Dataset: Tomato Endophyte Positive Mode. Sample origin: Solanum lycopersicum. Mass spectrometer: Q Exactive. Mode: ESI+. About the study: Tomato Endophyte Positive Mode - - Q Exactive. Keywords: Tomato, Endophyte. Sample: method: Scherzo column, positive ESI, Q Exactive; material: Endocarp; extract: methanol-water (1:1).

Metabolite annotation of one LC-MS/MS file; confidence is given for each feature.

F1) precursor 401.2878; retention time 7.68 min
{401.2878, 100 C18H37N6O4+ precursor / 70.0655, 76 C4H8N+ / 211.1558, 34 C10H19N4O+ (C8H18N2O3 lost) / 86.0966, 24 C5H12N+ / 112.0870, 23 C5H10N3+ / 169.1337, 13 C9H17N2O+ / 72.0811, 11 C4H10N+ / 157.1087, 10 C6H13N4O+ / 127.0867, 10 C6H11N2O+ / 384.2614, 8 C18H34N5O4+ (NH3 lost) / 288.2029, 8 C12H26N5O3+ (C6H11NO lost) / 155.0817, 8 C7H11N2O2+ / 140.0819, 7 C6H10N3O+ / 146.1177, 6 C7H16NO2+ / 71.0495, 5 C4H7O+ / 115.0868, 5 C5H11N2O+ / 129.1024, 5 C6H13N2O+ / 110.0714, 4 C5H8N3+ / 196.1447, 4 C10H18N3O+ / 84.0810, 4 C5H10N+ / 175.1194, 4 C6H15N4O2+ / 120.0810, 3 C8H10N+ / 88.0758, 3 C4H10NO+ / 168.1496, 3 C9H18N3+}
Annotation: Likely formula C18H36N6O4 ([M+H]+, ion C18H37N6O4+). Confidence 0.99.

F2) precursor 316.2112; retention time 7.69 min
{102.0915, 100 C5H12NO+ / 316.2121, 38 C16H30NO5+ precursor / 123.1170, 19 C9H15+ (C7H15NO5 lost) / 81.0702, 10 C6H9+ / 84.0810, 8 C5H10N+ / 86.0966, 8 C5H12N+ / 72.0812, 6 C4H10N+ / 115.0391, 5 C5H7O3+ / 128.1071, 4 C7H14NO+ (C9H16O4 lost)}
Annotation: Likely formula C16H29NO5 ([M+H]+, ion C16H30NO5+). Confidence 0.97.
Candidates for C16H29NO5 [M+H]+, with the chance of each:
  COC(=O)CCC(=O)OCCN1C(C)(C)CC(O)CC1(C)C 0.10
  CC1(C)CC(OC(=O)CCCC(=O)O)CC(C)(C)N1CCO (in silico) 0.04
  COC(=O)CCC(=O)OC1CC(C)(C)N(CCO)C(C)(C)C1 (in silico) 0.04
  not listed 0.82

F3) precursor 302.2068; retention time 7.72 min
{86.0966, 100 C5H12N+ / 143.1181, 69 C7H15N2O+ (C7H13NO3 lost) / 72.0811, 65 C4H10N+ / 157.1339, 22 C8H17N2O+ (C6H11NO3 lost) / 171.1131, 21 C8H15N2O2+ (C6H13NO2 lost) / 185.1287, 18 C9H17N2O2+ (C5H11NO2 lost) / 189.1235, 11 C8H17N2O3+ (C6H11NO lost) / 118.0865, 8 C5H12NO2+ (C9H16N2O2 lost) / 84.0810, 7 C5H10N+ / 132.1021, 7 C6H14NO2+ (C8H14N2O2 lost) / 70.0655, 7 C4H8N+}
Annotation: Likely formula C14H27N3O4 ([M+H]+, ion C14H28N3O4+). Confidence 0.97.
Candidates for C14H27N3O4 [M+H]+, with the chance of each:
  Ala-Val-Ile, CCC(C)C(NC(=O)C(NC(=O)C(C)N)C(C)C)C(=O)O 0.17
  Ala-Val-Leu, CC(C)CC(NC(=O)C(NC(=O)C(C)N)C(C)C)C(=O)O 0.12
  not listed 0.71

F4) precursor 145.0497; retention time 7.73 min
{99.0442, 100 C5H7O2+ (CH2O2 lost) / 71.0495, 25 C4H7O+ (C2H2O3 lost) / 127.0391, 21 C6H7O3+ (H2O lost) / 145.0498, 15 C6H9O4+ precursor / 85.0286, 10 C4H5O2+ (C2H4O2 lost) / 81.0338, 10 C5H5O+ (CH2O2 + H2O lost) / 122.0194, 7 / 121.9663, 6}
Annotation: Ion formula C6H9O4+; adduct and structure open. Confidence 1.00.

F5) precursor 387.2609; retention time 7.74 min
{72.0811, 100 C4H10N+ / 171.1495, 34 C9H19N2O+ / 189.1236, 31 C8H17N2O3+ (C10H18N2O2 lost) / 86.0966, 31 C5H12N+ / 199.1443, 27 C10H19N2O2+ (C8H16N2O3 lost) / 161.0923, 10 C6H13N2O3+ / 144.0658, 9 C6H10NO3+ / 185.1652, 6 C10H21N2O+ / 213.1599, 4 C11H21N2O2+ (C7H14N2O3 lost)}
Annotation: Likely formula C18H34N4O5 ([M+H]+, ion C18H35N4O5+). Confidence 0.99.

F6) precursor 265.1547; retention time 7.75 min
{72.0811, 100 C4H10N+ (piece *CCCCN) / 177.0549, 19 C10H9O3+ feruloyl acylium / 166.0866, 15 C9H12NO2+ (C5H9NO lost) / 120.0810, 14 C8H10N+ (C6H11NO3 lost) / 145.0287, 8 C9H5O2+ (C5H16N2O lost) / 265.1550, 5 C14H21N2O3+ precursor}
Annotation: C14H20N2O3, seen as [M+H]+; assigned to Feruloylputrescine, COc1cc(C=CC(=O)NCCCCN)ccc1O. Likely class: Cinnamic acids and derivatives. Confidence 0.92.
Candidates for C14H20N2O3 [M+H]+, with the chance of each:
  Feruloylputrescine, COc1cc(C=CC(=O)NCCCCN)ccc1O 0.92
  not listed 0.08

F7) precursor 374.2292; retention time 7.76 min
{86.0966, 100 C5H12N+ / 185.1652, 59 C10H21N2O+ (C7H11NO5 lost) / 162.0764, 58 C6H12NO4+ / 72.0811, 50 C4H10N+ / 144.0658, 31 C6H10NO3+ / 213.1601, 19 C11H21N2O2+ (C6H11NO4 lost) / 84.0446, 16 C4H6NO+ / 102.0551, 9 C4H8NO2+ / 261.1446, 7 C11H21N2O5+ (C6H11NO lost) / 70.0656, 6 C4H8N+}
Annotation: Likely formula C17H31N3O6 ([M+H]+, ion C17H32N3O6+). Confidence 0.98.

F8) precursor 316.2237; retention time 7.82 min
{86.0966, 100 C5H12N+ / 185.1651, 33 C10H21N2O+ (C5H9NO3 lost) / 72.0811, 24 C4H10N+ / 199.1807, 16 C11H23N2O+ (C4H7NO3 lost) / 213.1601, 11 / 70.0655, 10 C4H8N+ / 203.1395, 6 C9H19N2O3+ (C6H11NO lost) / 227.0378, 5}
Annotation: Level 3: related to the [M+H]+ ion of H-Leu-Ile-OH, CCC(C)C(NC(=O)C(N)CC(C)C)C(=O)O, with +C3H5NO (+71.0371 Da). So [M+H]+ of C15H29N3O4. The link is tentative.

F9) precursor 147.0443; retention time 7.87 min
{119.0493, 100 C8H7O+ (CO lost) / 147.0442, 75 C9H7O2+ precursor / 91.0544, 49 C7H7+ (C2O2 lost)}
Annotation: Ion formula C9H7O2+; adduct and structure open. Confidence 1.00.

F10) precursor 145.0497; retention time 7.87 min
{99.0442, 100 C5H7O2+ (CH2O2 lost) / 71.0495, 24 C4H7O+ (C2H2O3 lost) / 127.0391, 22 C6H7O3+ (H2O lost) / 85.0286, 14 C4H5O2+ (C2H4O2 lost) / 145.0498, 14 C6H9O4+ precursor / 81.0338, 9 C5H5O+ (CH2O2 + H2O lost) / 121.9663, 8 / 122.0195, 6}
Annotation: Ion formula C6H9O4+; adduct and structure open. Confidence 1.00.

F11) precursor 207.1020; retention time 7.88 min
{147.0806, 100 C10H11O+ (C2H4O2 lost) / 119.0857, 63 C9H11+ (C3H4O3 lost) / 91.0544, 32 C7H7+ (C5H8O3 lost) / 207.1017, 32 C12H15O3+ precursor / 105.0700, 29 C8H9+ (C4H6O3 lost) / 143.0857, 27 C11H11+ (CH2O2 + H2O lost) / 129.0700, 24 C10H9+ (C2H6O3 lost) / 161.0964, 19 C11H13O+ (CH2O2 lost) / 189.0913, 17 C12H13O2+ (H2O lost) / 165.0913, 11 C10H13O2+ (C2H2O lost) / 117.0700, 10 C9H9+ (C3H6O3 lost) / 133.1014, 7 C10H13+ (C2H2O3 lost) / 128.0622, 7 / 145.0650, 5 / 79.0545, 5 C6H7+ (C6H8O3 lost) / 95.0494, 4}
Annotation: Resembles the [M+H]+ spectrum of Terrecyclic Acid (C=C1C(=O)CC2C3CCC(C(=O)O)C12CC3(C)C, m/z 249.1485); the precursor differs by -C3H6. That gives C12H14O3 ([M+H]+). Treat the relationship as a lead only.

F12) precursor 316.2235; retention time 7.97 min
{86.0966, 100 C5H12N+ / 157.1339, 67 C8H17N2O+ (C7H13NO3 lost) / 185.1287, 18 C9H17N2O2+ (C6H13NO2 lost) / 132.1021, 4 C6H14NO2+ (C9H16N2O2 lost)}
Annotation: Likely formula C15H29N3O4 ([M+H]+, ion C15H30N3O4+). Confidence 0.99.
Candidates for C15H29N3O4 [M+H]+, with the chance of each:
  Ala-Ile-Ile, CCC(C)C(NC(=O)C(NC(=O)C(C)N)C(C)CC)C(=O)O 0.08
  Ala-Ile-Leu, CCC(C)C(NC(=O)C(C)N)C(=O)NC(CC(C)C)C(=O)O 0.06
  Ala-Leu-Ile, CCC(C)C(NC(=O)C(CC(C)C)NC(=O)C(C)N)C(=O)O 0.05
  Ala-Leu-Leu, CC(C)CC(NC(=O)C(CC(C)C)NC(=O)C(C)N)C(=O)O 0.03
  not listed 0.78

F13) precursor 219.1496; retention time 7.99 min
{131.0492, 100 C9H7O+ (C4H12N2 lost) / 202.1228, 41 C13H16NO+ (NH3 lost) / 103.0543, 13 C8H7+ (C5H12N2O lost) / 219.1496, 13 C13H19N2O+ precursor / 72.0811, 11 C4H10N+ (C9H9NO lost)}
Annotation: Ion formula C13H19N2O+; adduct and structure open. Confidence 1.00.

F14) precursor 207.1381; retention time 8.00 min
{95.0857, 100 C7H11+ (C6H8O2 lost) / 123.0806, 74 C8H11O+ (C5H8O lost) / 149.0964, 60 C10H13O+ (C3H6O lost) / 207.1383, 46 C13H19O2+ precursor / 119.0857, 34 C9H11+ (C4H8O2 lost) / 189.1277, 28 C13H17O+ (H2O lost) / 161.1327, 25 C12H17+ (CH2O2 lost) / 121.1014, 20 C9H13+ (C4H6O2 lost) / 107.0857, 19 C8H11+ (C5H8O2 lost) / 147.0806, 19 C10H11O+ (C3H8O lost) / 105.0701, 18 C8H9+ (C5H10O2 lost) / 147.1170, 16 C11H15+ (C2H4O2 lost) / 165.1278, 14 C11H17O+ (C2H2O lost) / 93.0700, 12 C7H9+ (C6H10O2 lost) / 91.0544, 9 C7H7+ (C6H12O2 lost) / 85.0650, 9 C5H9O+ (C8H10O lost) / 133.1015, 8 C10H13+ (C3H6O2 lost) / 163.1119, 7 C11H15O+ (C2H4O lost) / 123.1168, 7 C9H15+ (C4H4O2 lost) / 137.0964, 7 C9H13O+ (C4H6O lost) / 171.1169, 6 C13H15+ (2 H2O lost) / 151.1483, 6 C11H19+ (C2O2 lost) / 131.0858, 5 C10H11+ (C3H8O2 lost) / 109.0650, 5 C7H9O+ (C6H10O lost) / 95.0493, 5 C6H7O+ (C7H12O lost) / 174.1043, 5 / 81.0702, 5 C6H9+ (C7H10O2 lost) / 161.0967, 5 C11H13O+ (C2H6O lost)}
Annotation: Ion formula C13H19O2+; adduct and structure open. Confidence 1.00.
Candidates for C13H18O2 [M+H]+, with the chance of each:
  4-Oxo-b-ionone, CC(=O)C=CC1=C(C)C(=O)CCC1(C)C 0.08
  3,5,5-trimethyl-4-[(E)-3-oxobut-1-enyl]cyclohex-2-en-1-one, CC(=O)C=CC1C(C)=CC(=O)CC1(C)C 0.05
  not listed 0.87

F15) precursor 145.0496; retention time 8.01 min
{99.0442, 100 C5H7O2+ (CH2O2 lost) / 71.0495, 26 C4H7O+ (C2H2O3 lost) / 127.0391, 22 C6H7O3+ (H2O lost) / 85.0286, 21 C4H5O2+ (C2H4O2 lost) / 145.0497, 15 C6H9O4+ precursor / 81.0337, 11 C5H5O+ (CH2O2 + H2O lost) / 121.9663, 8 / 89.0387, 6 / 97.0286, 6 C5H5O2+ (CH4O2 lost) / 117.0335, 5 / 122.0192, 5}
Annotation: Ion formula C6H9O4+; adduct and structure open. Confidence 1.00.

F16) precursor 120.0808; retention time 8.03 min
{120.0809, 100 C8H10N+ precursor / 103.0544, 38 C8H7+ (NH3 lost) / 93.0700, 10 C7H9+ (HCN lost) / 91.0543, 4 C7H7+ (CH3N lost) / 95.0493, 3}
Annotation: Ion formula C8H10N+; adduct and structure open. May be an in-source fragment. Confidence 1.00.

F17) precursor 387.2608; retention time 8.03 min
{86.0966, 100 C5H12N+ / 203.1394, 29 C9H19N2O3+ (C9H16N2O2 lost) / 157.1338, 29 C8H17N2O+ / 72.0811, 23 C4H10N+ / 185.1287, 21 C9H17N2O2+ / 129.1024, 9 C6H13N2O+ / 84.0810, 4 C5H10N+}
Annotation: Likely formula C18H34N4O5 ([M+H]+, ion C18H35N4O5+). Confidence 0.94.
Candidates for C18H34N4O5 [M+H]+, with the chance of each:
  CCC(C)C(N)C(=O)NC(C)C(=O)NC(C)C(=O)NC(C(=O)O)C(C)CC 0.05
  CC(C)CC(N)C(=O)NC(C)C(=O)NC(C)C(=O)NC(CC(C)C)C(=O)O (in silico) 0.04
  CC(C)CC(NC(=O)C(C)NC(=O)C(CC(C)C)NC(=O)C(C)N)C(=O)O 0.04
  not listed 0.87

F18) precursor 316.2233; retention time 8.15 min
{143.1181, 100 C7H15N2O+ (C8H15NO3 lost) / 72.0811, 94 C4H10N+ / 86.0966, 74 C5H12N+ / 146.1178, 73 C7H16NO2+ (C8H14N2O2 lost) / 171.1131, 31 C8H15N2O2+ (C7H15NO2 lost) / 157.1336, 8 C8H17N2O+ (C7H13NO3 lost)}
Annotation: Likely formula C15H29N3O4 ([M+H]+, ion C15H30N3O4+). Confidence 0.96.

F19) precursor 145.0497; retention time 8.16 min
{99.0442, 100 C5H7O2+ (CH2O2 lost) / 71.0495, 27 C4H7O+ (C2H2O3 lost) / 85.0286, 25 C4H5O2+ (C2H4O2 lost) / 127.0392, 22 C6H7O3+ (H2O lost) / 145.0497, 16 C6H9O4+ precursor / 81.0338, 11 C5H5O+ (CH2O2 + H2O lost) / 121.9663, 10 / 97.0286, 7 C5H5O2+ (CH4O2 lost) / 117.0702, 5 / 122.0194, 5}
Annotation: Ion formula C6H9O4+; adduct and structure open. Confidence 1.00.

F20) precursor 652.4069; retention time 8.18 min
{592.3855, 100 C33H54NO8+ (C2H4O2 lost) / 652.4066, 89 C35H58NO10+ precursor / 161.1327, 49 C12H17+ / 273.2213, 47 C19H29O+ / 430.3322, 37 C27H44NO3+ / 412.3215, 32 C27H42NO2+ / 255.2109, 31 C19H27+ / 383.2951, 20 C26H39O2+ / 70.0655, 18 C4H8N+ / 121.0650, 15 C8H9O+ / 147.1170, 12 C11H15+ / 472.3427, 12 C29H46NO4+ (C6H12O6 lost) / 85.0286, 10 C4H5O2+ / 159.1171, 10 C12H15+ / 161.0965, 8 C11H13O+ / 100.0758, 8 C5H10NO+ / 119.0857, 7 C9H11+ / 107.0856, 7 C8H11+ / 105.0700, 7 C8H9+ / 110.0602, 7 C6H8NO+ / 145.1013, 7 C11H13+ / 133.1013, 6 C10H13+ / 121.1012, 6 C9H13+ / 93.0700, 5 C7H9+ / 97.0286, 5 C5H5O2+ / 490.3529, 5 C29H48NO5+ (C6H10O5 lost) / 173.1329, 5 C13H17+ / 147.0806, 5 C10H11O+}
Annotation: Likely formula C35H57NO10 ([M+H]+, ion C35H58NO10+). Likely class: Steroids and steroid derivatives. Confidence 0.98.
Candidates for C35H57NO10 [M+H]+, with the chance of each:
  CC(=O)OC1CC(CO)CNC12OC1CC3C4CCC5CC(OC6OC(CO)C(O)C(O)C6O)CCC5(C)C4CCC3(C)C1C2C (in silico) 0.11
  not listed 0.89

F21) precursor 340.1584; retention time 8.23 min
{322.1472, 100 C17H24NO3S+ (H2O lost) / 83.0857, 95 C6H11+ / 95.0856, 68 C7H11+ / 196.0430, 59 C9H10NO2S+ (C8H16O2 lost) / 304.1361, 56 C17H22NO2S+ (2 H2O lost) / 340.1590, 53 C17H26NO4S+ precursor / 150.0374, 45 C8H8NS+ (C9H18O4 lost) / 86.0966, 41 C5H12N+ / 132.0116, 38 C4H6NO2S+ / 91.0544, 37 C7H7+ / 162.0374, 34 C9H8NS+ (C8H18O4 lost) / 136.0620, 33 / 81.0701, 32 C6H9+ / 123.0264, 31 C7H7S+ / 164.0532, 30 C9H10NS+ (C8H16O4 lost) / 117.0699, 29 C9H9+ / 79.0545, 28 C6H7+ / 212.0746, 26 C10H14NO2S+ (C7H12O2 lost) / 105.0700, 26 C8H9+ / 86.0060, 25 C3H4NS+ / 161.0418, 25 C10H9S+ (C7H17NO4 lost) / 131.0858, 24 C10H11+ / 276.1418, 24 C16H22NOS+ (CH2O2 + H2O lost) / 145.0650, 24 C10H9O+ (C7H17NO3S lost) / 129.0700, 24 C10H9+ / 176.0533, 23 C10H10NS+ (C7H16O4 lost) / 210.0591, 22 C10H12NO2S+ (C7H14O2 lost) / 88.0395, 22 C3H6NO2+}
Annotation: Tentative composition C17H26NO4S+. Confidence 0.54.

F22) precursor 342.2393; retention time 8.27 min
{70.0655, 100 C4H8N+ / 169.1338, 61 C9H17N2O+ (C8H15NO3 lost) / 197.1287, 30 C10H17N2O2+ (C7H15NO2 lost) / 72.0811, 10 C4H10N+ / 146.1178, 9 C7H16NO2+ (C10H16N2O2 lost) / 86.0966, 8 C5H12N+ / 245.1864, 6 C12H25N2O3+ (C5H7NO lost) / 342.2399, 5 C17H32N3O4+ precursor}
Annotation: Likely formula C17H31N3O4 ([M+H]+, ion C17H32N3O4+). Confidence 0.99.
Candidates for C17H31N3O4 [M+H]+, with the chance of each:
  COC(=O)C(CC(C)C)NC(=O)C(NC(=O)C1CCCN1)C(C)C (in silico) 0.13
  CCC(C)C(NC(=O)C(NC(=O)C1CCCN1)C(C)C)C(=O)OC (in silico) 0.11
  not listed 0.76
